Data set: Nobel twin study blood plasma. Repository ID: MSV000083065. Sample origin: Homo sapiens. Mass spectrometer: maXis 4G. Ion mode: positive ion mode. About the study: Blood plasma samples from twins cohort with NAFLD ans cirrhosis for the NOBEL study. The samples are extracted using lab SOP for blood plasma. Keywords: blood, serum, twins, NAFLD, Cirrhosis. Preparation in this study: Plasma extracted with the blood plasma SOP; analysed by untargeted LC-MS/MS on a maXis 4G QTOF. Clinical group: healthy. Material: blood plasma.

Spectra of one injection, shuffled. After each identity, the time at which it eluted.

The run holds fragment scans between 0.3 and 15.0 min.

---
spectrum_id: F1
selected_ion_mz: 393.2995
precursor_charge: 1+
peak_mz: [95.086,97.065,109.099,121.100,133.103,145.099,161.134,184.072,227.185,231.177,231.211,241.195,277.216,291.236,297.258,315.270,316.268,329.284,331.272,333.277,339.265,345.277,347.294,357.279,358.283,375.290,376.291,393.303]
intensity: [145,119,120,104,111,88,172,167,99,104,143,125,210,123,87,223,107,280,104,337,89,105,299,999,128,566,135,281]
ion: ["C7H11+","C6H9O+",null,"C9H13+",null,null,null,null,null,null,"C17H27+",null,"C18H29O2+",null,"C22H33+ loss of C2H8O4",null,null,"C23H37O+ loss of CH2O2 + H2O",null,"C22H37O2+ loss of C2H4O2",null,"C23H37O2+ loss of CH4O2","C23H39O2+ loss of CH2O2","C24H37O2+ loss of 2 H2O",null,"C24H39O3+ loss of H2O",null,"precursor"]
Assignment: The ion is C24H41O4+. Estimated probability 0.99. RT 9.63 min.

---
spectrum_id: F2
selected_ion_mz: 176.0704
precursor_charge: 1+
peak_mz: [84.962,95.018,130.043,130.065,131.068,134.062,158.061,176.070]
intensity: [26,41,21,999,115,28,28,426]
ion: [null,null,null,"C9H8N+ loss of CH2O2",null,null,null,"precursor"]
Assignment: Ion C10H10NO2+, likely [M+H]+ of C10H9NO2; structure open. Likely class: Indoles and derivatives. Estimated probability 0.98. RT 3.47 min.
Structure candidates for C10H9NO2 [M+H]+, most likely first: Indole-3-acetic acid, O=C(O)Cc1c[nH]c2ccccc12: 44%; none of these: 56%

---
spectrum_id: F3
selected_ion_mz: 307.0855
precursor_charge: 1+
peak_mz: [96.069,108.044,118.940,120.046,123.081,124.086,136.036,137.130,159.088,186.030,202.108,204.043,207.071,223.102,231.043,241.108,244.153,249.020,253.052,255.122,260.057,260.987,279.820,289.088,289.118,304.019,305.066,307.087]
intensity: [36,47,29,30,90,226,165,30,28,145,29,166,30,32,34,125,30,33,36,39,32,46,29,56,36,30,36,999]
ion: [null,"C6H6NO+",null,null,"C8H11O+","C6H10N3+",null,null,"C5H11N4O2+",null,null,null,"C11H13NOS+•","C10H15N4S+ loss of C3O3",null,"C13H13N4O+ loss of H2O2S",null,"C10H7N3O3S+•",null,null,null,null,null,null,null,null,null,"precursor"]
Assignment: Ion C13H15N4O3S+, likely [M+H]+ of C13H14N4O3S; structure open. Estimated probability 0.93. RT 2.76 min.
Structure candidates for C13H14N4O3S [M+H]+, most likely first: Cc1cc(C)nc(NS(=O)(=O)c2ccc(NC=O)cc2)n1: 19%; formylsulfamethin, Cc1cc(NS(=O)(=O)c2ccc(NC=O)cc2)nc(C)n1: 10%; CC(=O)Nc1ccc(S(=O)(=O)Nc2nccc(C)n2)cc1: 9%; C=Nc1ccc(S(=O)(=O)Nc2nc(C)cc(C)n2)cc1O (in silico): 9%; none of these: 53%

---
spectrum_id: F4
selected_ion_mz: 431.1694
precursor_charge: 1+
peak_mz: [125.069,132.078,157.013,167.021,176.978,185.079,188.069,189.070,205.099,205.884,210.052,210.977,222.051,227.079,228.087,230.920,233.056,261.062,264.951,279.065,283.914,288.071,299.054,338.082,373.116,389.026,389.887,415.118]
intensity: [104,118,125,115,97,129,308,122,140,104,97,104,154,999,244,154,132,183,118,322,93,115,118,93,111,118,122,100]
ion: ["C4H10N2NaO+","C7H11NNa+","C7H4NNaO2+•",null,null,null,null,null,null,null,"C11H9NNaO2+",null,"C9H8N3O4+","C11H12N2NaO2+","C11H13N2NaO2+•",null,null,null,null,"C17H11O4+",null,null,"C15H8N4NaO2+",null,"C20H18N2NaO4+ loss of C2H6N2",null,null,null]
Assignment: The ion is C22H24N4NaO4+. Another ion of the same compound would help confirm this. Estimated probability 0.95. RT 1.94 min.

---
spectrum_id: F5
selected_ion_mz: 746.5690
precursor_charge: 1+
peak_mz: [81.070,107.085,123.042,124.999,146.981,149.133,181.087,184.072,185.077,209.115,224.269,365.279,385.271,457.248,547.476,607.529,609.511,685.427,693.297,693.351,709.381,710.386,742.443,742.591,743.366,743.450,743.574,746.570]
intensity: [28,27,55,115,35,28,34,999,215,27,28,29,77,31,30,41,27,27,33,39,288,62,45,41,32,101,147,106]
ion: [null,null,null,"C2H6O4P+",null,null,null,"C5H15NO4P+",null,null,null,null,"C18H42O6P+",null,null,"C38H71O5+",null,null,null,null,null,null,null,null,null,null,null,"precursor"]
Assignment: Ion C41H81NO8P+, likely [M+H]+ of C41H80NO8P; structure open. Likely class: Glycerophospholipids. Estimated probability 0.99. RT 14.04 min.

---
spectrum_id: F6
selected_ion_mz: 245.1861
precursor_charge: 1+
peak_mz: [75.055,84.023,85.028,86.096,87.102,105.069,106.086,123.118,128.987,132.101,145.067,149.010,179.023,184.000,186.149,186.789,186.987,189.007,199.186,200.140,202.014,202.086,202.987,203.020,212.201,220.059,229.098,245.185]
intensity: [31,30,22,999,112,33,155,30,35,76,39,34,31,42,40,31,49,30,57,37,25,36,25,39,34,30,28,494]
ion: [null,null,null,"C5H12N+",null,null,"C4H12NO2+",null,null,null,null,null,null,null,null,null,null,null,null,null,null,null,null,null,null,null,null,"precursor"]
Assignment: Ion C12H25N2O3+, likely [M+H]+ of C12H24N2O3; structure open. Likely class: Carboxylic acids and derivatives. Estimated probability 0.96. RT 2.67 min.
Structure candidates for C12H24N2O3 [M+H]+, most likely first: Leucylleucine, CC(C)CC(N)C(=O)NC(CC(C)C)C(=O)O: 26%; H-Leu-Ile-OH, CCC(C)C(NC(=O)C(N)CC(C)C)C(=O)O: 13%; H-Ile-Leu-OH, CCC(C)C(N)C(=O)NC(CC(C)C)C(=O)O: 7%; Isoleucylisoleucine, CCC(C)C(N)C(=O)NC(C(=O)O)C(C)CC: 3%; none of these: 51%

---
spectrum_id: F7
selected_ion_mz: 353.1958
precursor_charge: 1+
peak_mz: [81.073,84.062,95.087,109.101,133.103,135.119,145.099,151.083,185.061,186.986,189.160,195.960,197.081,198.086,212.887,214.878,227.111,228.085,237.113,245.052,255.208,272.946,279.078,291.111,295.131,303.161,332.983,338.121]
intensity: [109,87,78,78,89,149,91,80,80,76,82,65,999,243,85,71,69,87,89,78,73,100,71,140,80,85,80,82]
ion: [null,null,null,"C8H13+",null,null,null,null,null,null,null,null,"C10H13O4+",null,null,null,null,null,"C13H17O4+",null,null,null,null,null,null,null,null,null]
Assignment: The ion is C19H29O6+. Estimated probability 0.91. RT 4.72 min.

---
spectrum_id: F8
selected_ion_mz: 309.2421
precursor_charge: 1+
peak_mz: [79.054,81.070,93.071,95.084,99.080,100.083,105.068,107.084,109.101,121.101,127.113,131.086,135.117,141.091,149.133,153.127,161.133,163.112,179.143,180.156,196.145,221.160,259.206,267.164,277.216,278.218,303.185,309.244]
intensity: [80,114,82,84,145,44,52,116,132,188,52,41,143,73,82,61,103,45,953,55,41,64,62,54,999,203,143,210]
ion: ["C6H7+","C6H9+",null,null,"C6H11O+",null,null,null,"C8H13+","C9H13+",null,"C10H11+","C10H15+","C8H13O2+","C11H17+","C10H17O+",null,null,"C12H19O+",null,null,null,"C18H27O+ loss of CH6O2",null,"C18H29O2+ loss of CH4O",null,null,"precursor"]
Assignment: The ion is C19H33O3+. Likely class: Fatty Acyls. Estimated probability 1.00. RT 9.50 min.

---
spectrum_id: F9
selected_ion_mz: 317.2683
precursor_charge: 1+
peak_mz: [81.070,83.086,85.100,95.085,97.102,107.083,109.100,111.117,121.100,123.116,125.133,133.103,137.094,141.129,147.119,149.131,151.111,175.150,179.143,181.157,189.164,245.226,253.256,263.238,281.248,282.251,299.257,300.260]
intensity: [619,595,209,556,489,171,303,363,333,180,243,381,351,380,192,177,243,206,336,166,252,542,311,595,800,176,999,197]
ion: ["C6H9+","C6H11+",null,"C7H11+","C7H13+",null,"C8H13+","C8H15+",null,"C9H15+","C9H17+",null,null,null,null,"C11H17+","C10H15O+",null,null,null,null,"C18H29+ loss of H8O4",null,null,"C18H33O2+ loss of 2 H2O",null,"C18H35O3+ loss of H2O",null]
Assignment: The ion is C18H37O4+. Likely class: Fatty Acyls. Estimated probability 1.00. RT 11.92 min.

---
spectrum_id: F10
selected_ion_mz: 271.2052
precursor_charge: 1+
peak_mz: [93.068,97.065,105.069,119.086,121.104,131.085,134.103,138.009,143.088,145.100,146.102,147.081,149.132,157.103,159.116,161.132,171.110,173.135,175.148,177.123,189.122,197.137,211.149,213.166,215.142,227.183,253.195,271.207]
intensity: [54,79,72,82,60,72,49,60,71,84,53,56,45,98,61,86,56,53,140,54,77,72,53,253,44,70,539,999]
ion: [null,"C6H9O+","C8H9+","C9H11+",null,"C10H11+",null,null,null,"C11H13+",null,"C10H11O+","C11H17+",null,"C12H15+","C12H17+",null,null,"C13H19+ loss of C6H8O",null,null,null,null,null,"C15H19O+ loss of C4H8",null,"C19H25+ loss of H2O","precursor"]
Assignment: The ion is C19H27O+. Estimated probability 0.99. RT 5.04 min.

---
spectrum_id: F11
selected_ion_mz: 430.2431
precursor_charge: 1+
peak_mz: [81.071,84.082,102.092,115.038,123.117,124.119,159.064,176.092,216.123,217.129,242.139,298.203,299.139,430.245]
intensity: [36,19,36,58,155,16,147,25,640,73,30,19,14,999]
ion: [null,null,"C5H12NO+","C5H7O3+","C9H15+",null,"C7H11O4+",null,"C10H18NO4+",null,null,null,null,"precursor"]
Assignment: Ion C21H36NO8+, likely [M+H]+ of C21H35NO8; structure open. Likely class: Carboxylic acids and derivatives. Estimated probability 0.99. RT 3.41 min.
Structure candidates for C21H35NO8 [M+H]+, most likely first: COC(=O)CCC(=O)OCCN1C(C)(C)CC(OC(=O)CCC(=O)OC)CC1(C)C: 55%; none of these: 45%

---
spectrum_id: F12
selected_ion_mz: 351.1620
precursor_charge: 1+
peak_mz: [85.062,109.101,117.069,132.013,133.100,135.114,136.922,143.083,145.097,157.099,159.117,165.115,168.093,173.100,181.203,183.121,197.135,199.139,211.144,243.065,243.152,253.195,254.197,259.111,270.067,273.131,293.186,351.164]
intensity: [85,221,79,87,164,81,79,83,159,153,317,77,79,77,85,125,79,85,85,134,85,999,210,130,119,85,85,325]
ion: [null,"C8H13+","C9H9+",null,null,null,null,null,null,null,"C12H15+",null,null,"C9H17OS+",null,null,"C12H21S+",null,null,null,null,"C19H25+ loss of H2O4S",null,null,null,"C17H21OS+ loss of C2H6O3",null,"precursor"]
Assignment: The ion is C19H27O4S+. Estimated probability 0.96. RT 5.05 min.
Structure candidates for C19H28O5S [M+H-H2O]+, most likely first: dehydroepiandrosterone sulfate, CC12CCC3C(CC=C4CC(OS(=O)(=O)O)CCC43C)C1CCC2=O: 15%; none of these: 85%

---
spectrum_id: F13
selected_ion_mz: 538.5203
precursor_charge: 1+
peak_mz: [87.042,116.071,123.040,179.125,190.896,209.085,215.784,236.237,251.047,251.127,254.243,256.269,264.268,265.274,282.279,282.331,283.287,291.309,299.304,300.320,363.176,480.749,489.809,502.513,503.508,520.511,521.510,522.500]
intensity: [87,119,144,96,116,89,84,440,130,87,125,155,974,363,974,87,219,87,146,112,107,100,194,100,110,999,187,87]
ion: [null,"C5H10NO2+",null,null,null,null,null,"C16H30N+",null,null,null,null,"C18H34N+",null,"C18H36NO+",null,null,null,null,null,null,null,null,null,null,null,null,null]
Assignment: Lipid: Cer 34:1;O2 (C34H67NO3, [M+H]+). RT 13.89 min.

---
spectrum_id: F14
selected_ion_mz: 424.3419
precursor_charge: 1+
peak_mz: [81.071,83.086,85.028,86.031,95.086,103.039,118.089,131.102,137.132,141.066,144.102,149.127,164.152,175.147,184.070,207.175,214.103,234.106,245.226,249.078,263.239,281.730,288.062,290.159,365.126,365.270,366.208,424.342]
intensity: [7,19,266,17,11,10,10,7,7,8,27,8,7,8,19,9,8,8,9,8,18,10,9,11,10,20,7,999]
ion: [null,"C6H11+","C4H5O2+",null,"C7H11+",null,null,null,null,null,"C7H14NO2+",null,null,null,null,null,null,null,null,null,null,null,null,null,null,null,null,"precursor"]
Assignment: acylcarnitine; CAR 18:2; C25H45NO4; [M+H]+. RT 7.91 min.

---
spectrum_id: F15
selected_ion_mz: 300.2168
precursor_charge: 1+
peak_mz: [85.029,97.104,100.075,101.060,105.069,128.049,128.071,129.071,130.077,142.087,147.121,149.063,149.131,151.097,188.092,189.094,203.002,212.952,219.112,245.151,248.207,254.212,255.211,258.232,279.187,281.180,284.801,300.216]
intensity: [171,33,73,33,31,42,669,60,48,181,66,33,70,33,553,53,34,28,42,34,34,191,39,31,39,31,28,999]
ion: ["C4H5O2+",null,"C5H10NO+","C5H9O2+","C8H9+","C9H6N+","C6H10NO2+",null,null,"C7H12NO2+",null,null,null,"C6H15O4+","C8H14NO4+",null,null,null,null,null,null,null,null,null,null,null,null,"precursor"]
Assignment: Ion C16H30NO4+, likely [M+H]+ of C16H29NO4; structure open. Likely class: Carboxylic acids and derivatives. Estimated probability 0.91. RT 4.99 min.
Structure candidates for C16H29NO4 [M+H]+, most likely first: 4-(2-ethylhexoxy)-4-oxo-2-pyrrolidin-1-ylbutanoic acid, CCCCC(CC)COC(=O)CC(C(=O)O)N1CCCC1: 20%; CCCCC(CC)COC(=O)CCN1CCCC1C(=O)O (in silico): 8%; none of these: 72%

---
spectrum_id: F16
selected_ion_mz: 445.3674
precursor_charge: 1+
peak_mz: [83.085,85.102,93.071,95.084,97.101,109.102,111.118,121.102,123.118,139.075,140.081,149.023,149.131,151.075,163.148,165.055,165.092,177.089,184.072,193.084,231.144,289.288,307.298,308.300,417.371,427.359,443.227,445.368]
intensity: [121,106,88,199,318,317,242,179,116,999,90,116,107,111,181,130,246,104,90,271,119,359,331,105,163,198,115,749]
ion: ["C6H11+",null,null,null,"C7H13+","C8H13+",null,null,null,"C8H11O2+",null,"C8H5O3+",null,"C9H11O2+","C12H19+","C9H9O3+","C10H13O2+",null,null,null,null,"C21H37+","C21H39O+",null,"C28H49O2+ loss of CO",null,null,"precursor"]
Assignment: The ion is C29H49O3+. Estimated probability 0.97. RT 13.02 min.

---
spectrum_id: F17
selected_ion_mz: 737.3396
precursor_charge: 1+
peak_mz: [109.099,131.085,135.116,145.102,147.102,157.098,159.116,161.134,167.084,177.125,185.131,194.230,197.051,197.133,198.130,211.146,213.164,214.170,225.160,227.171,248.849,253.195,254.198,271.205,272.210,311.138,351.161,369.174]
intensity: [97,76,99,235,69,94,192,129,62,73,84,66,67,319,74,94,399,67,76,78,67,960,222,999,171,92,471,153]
ion: [null,"C10H11+","C10H15+","C11H13+","C7H15O3+",null,"C12H15+",null,null,null,null,null,null,"C15H17+",null,null,"C16H21+",null,null,null,null,"C19H25+",null,"C19H27O+",null,null,"C19H27O4S+","C15H29O10+"]
Assignment: The ion is C38H57O10S2+. Likely class: Steroids and steroid derivatives. Estimated probability 0.96. RT 5.07 min.

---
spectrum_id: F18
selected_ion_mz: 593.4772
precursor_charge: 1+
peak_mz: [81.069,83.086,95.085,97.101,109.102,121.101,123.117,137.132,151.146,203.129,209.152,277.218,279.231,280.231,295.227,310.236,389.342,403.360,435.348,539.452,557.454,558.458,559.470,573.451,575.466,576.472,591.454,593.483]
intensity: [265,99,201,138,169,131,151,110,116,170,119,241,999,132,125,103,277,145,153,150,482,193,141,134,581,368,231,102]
ion: ["C6H9+","C6H11+","C7H11+","C7H13+","C8H13+","C9H13+","C9H15+","C10H17+",null,null,null,null,"C18H31O2+",null,null,null,null,null,null,null,"C36H61O4+ loss of 2 H2O",null,null,null,"C36H63O5+ loss of H2O","C36H64O5+•",null,"precursor"]
Assignment: The ion is C36H65O6+. Estimated probability 0.95. RT 10.87 min.

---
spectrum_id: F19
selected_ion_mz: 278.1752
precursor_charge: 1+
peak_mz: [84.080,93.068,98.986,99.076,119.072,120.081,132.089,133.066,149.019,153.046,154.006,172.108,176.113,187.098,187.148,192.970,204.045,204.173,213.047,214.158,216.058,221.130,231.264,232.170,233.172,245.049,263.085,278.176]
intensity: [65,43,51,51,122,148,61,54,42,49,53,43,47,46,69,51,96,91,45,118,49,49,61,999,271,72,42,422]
ion: [null,null,null,null,null,"C8H10N+",null,null,null,null,null,null,null,null,"C14H19+ loss of C2H5NO3",null,null,null,null,"C15H20N+ loss of CH2O2 + H2O",null,null,null,"C15H22NO+ loss of CH2O2",null,null,null,"precursor"]
Assignment: The ion is C16H24NO3+. Estimated probability 0.99. RT 4.06 min.

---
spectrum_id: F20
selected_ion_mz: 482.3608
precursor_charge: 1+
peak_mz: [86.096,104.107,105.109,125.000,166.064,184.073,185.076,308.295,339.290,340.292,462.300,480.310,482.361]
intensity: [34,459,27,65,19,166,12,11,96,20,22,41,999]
ion: ["C5H12N+","C5H14NO+",null,"C2H6O4P+",null,"C5H15NO4P+",null,null,null,null,null,null,"precursor"]
Assignment: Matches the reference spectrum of LPC O-16:0: C24H52NO6P, ion [M+H]+. Belongs to ether lysophosphatidylcholine. RT 8.01 min.

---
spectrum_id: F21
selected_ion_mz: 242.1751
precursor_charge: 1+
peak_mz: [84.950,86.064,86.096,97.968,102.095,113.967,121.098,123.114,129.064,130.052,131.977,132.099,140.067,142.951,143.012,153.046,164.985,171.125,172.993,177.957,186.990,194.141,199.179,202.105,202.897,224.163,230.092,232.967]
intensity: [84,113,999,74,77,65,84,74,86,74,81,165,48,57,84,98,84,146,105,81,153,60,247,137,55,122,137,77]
ion: [null,null,"C5H12N+",null,null,null,null,null,null,null,null,null,null,null,null,null,null,null,null,null,null,null,null,null,null,"C13H22NO2+ loss of H2O",null,null]
Assignment: The ion is C13H24NO3+. Likely class: Carboxylic acids and derivatives. Estimated probability 0.93. RT 2.72 min.
Structure candidates, most likely first: CCCCC(O)CC(=O)NC(CC(C)C)C(=O)O as [M+H-H2O]+ (in silico): 11%; 2-(cyclohexanecarbonylamino)-4-methylpentanoic acid, CC(C)CC(NC(=O)C1CCCCC1)C(=O)O as [M+H]+: 3%; none of these: 86%

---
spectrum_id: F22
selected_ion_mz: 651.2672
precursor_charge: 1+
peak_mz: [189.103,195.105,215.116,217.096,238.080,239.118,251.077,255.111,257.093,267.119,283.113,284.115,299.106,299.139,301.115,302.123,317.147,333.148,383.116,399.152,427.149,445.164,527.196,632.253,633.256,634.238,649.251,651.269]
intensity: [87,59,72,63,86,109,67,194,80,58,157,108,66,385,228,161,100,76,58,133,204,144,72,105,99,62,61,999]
ion: [null,"C11H14FNO+•",null,null,"C8H10N6O3+•",null,"C10H11N4O4+",null,null,null,"C18H16FO2+","C11H15FN5O3+",null,null,null,"C13H20NO7+",null,"C22H21O3+","C20H12FN8+",null,null,null,"C29H26FN5O4+•",null,"C31H34FN8O6+ loss of H2O",null,null,"precursor"]
Assignment: Level 4: C31H35FN8O7 | [M+H]+. RT 5.23 min.

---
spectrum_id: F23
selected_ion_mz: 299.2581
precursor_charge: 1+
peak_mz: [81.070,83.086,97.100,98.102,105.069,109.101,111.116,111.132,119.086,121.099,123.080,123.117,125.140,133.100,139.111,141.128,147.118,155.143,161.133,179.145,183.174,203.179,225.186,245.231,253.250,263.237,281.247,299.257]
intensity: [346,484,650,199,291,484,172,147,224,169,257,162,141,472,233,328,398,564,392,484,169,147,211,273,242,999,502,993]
ion: ["C6H9+","C6H11+",null,null,"C8H9+","C8H13+","C8H15+",null,"C9H11+",null,"C8H11O+","C9H15+",null,"C10H13+","C9H15O+",null,null,"C10H19O+","C12H17+",null,"C12H23O+","C15H23+ loss of C3H12O3",null,null,null,"C18H31O+ loss of 2 H2O","C18H33O2+ loss of H2O","precursor"]
Assignment: The ion is C18H35O3+. Estimated probability 0.99. RT 11.92 min.
Structure candidates for C18H34O3 [M+H]+, most likely first: FA 18:1+1O, CCCCCCCCC1OC1CCCCCCCC(=O)O: 20%; none of these: 80%

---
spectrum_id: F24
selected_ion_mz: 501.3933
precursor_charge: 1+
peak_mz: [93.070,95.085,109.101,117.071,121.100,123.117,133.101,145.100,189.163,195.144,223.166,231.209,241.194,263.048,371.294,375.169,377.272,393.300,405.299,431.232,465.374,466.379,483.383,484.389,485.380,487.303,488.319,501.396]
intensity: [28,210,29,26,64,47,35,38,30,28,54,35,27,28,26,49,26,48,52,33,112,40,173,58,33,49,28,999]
ion: ["C7H9+","C7H11+","C8H13+",null,null,"C9H15+","C10H13+",null,"C14H21+",null,null,null,null,null,"C25H39O2+",null,null,"C24H41O4+","C25H41O4+ loss of C7H12",null,"C32H49O2+ loss of 2 H2O",null,"C32H51O3+ loss of H2O",null,null,null,null,"precursor"]
Assignment: The ion is C32H53O4+. Estimated probability 0.97. RT 9.68 min.

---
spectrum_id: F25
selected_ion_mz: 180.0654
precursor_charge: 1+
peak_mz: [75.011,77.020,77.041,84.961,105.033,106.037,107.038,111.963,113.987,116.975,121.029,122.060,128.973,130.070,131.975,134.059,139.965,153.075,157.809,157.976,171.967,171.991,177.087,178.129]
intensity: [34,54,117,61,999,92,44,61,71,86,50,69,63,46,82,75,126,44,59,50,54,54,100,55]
ion: [null,null,null,null,"C7H5O+ loss of C2H5NO2",null,null,null,null,null,null,"C7H8NO+ loss of C2H2O2",null,null,null,"C8H8NO+ loss of CH2O2",null,null,null,null,null,null,null,null]
Assignment: The ion is C9H10NO3+. Estimated probability 1.00. RT 2.04 min.
